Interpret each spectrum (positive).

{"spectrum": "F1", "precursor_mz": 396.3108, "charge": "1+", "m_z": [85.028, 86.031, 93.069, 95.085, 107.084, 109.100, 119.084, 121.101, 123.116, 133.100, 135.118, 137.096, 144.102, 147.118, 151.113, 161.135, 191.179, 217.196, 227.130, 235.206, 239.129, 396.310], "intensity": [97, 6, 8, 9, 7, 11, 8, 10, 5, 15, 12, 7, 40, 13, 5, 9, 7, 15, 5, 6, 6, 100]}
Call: Ion C23H42NO4+, likely [M]+ of C23H42NO4; structure open. Likely class: Fatty Acyls. Confidence 0.94. Eluted at 193 s.
Peak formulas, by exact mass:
  85.028 C4H5O2+
  93.069 C7H9+
  95.085 C7H11+
  109.100 C8H13+
  119.084 C9H11+
  121.101 C9H13+
  123.116 C9H15+
  133.100 C10H13+
  137.096 C9H13O+
  144.102 C7H14NO2+
  191.179 C14H23+
  235.206 C16H27O+ loss of C7H15NO3
  396.310 C23H42NO4+ (precursor)

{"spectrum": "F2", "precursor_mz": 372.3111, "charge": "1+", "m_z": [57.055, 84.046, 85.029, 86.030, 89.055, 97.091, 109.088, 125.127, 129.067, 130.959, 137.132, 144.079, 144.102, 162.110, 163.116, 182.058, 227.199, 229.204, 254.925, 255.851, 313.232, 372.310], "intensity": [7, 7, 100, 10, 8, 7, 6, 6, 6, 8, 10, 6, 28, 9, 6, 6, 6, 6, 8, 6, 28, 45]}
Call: Composition C21H42NO4+; not identified further. Likely class: Fatty Acyls. Confidence 0.98. Eluted at 196 s.
Peak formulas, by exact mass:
  85.029 C4H5O2+
  137.132 C10H17+
  144.102 C7H14NO2+
  372.310 C21H42NO4+ (precursor)

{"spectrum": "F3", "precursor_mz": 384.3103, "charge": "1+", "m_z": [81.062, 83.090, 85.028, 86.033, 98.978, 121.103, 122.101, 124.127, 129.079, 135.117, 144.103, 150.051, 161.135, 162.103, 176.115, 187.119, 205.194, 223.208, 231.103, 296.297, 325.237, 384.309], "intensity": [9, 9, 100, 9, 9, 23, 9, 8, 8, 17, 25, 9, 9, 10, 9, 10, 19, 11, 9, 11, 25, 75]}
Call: Fragments are those of a acylcarnitine. Mass fits CAR 15:1, C22H41NO4, as [M+H]+. Eluted at 196 s.
Peak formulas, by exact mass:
  85.028 C4H5O2+
  135.117 C10H15+
  162.103 C11H14O+•
  325.237 C19H33O4+ loss of C3H9N
  384.309 C22H42NO4+ (precursor)

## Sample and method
Organism: Mus musculus
Acquired on: impact
Sample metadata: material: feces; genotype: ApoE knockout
Dataset: ApoE-Knockout Mice Hypoxia Antibiotics
MassIVE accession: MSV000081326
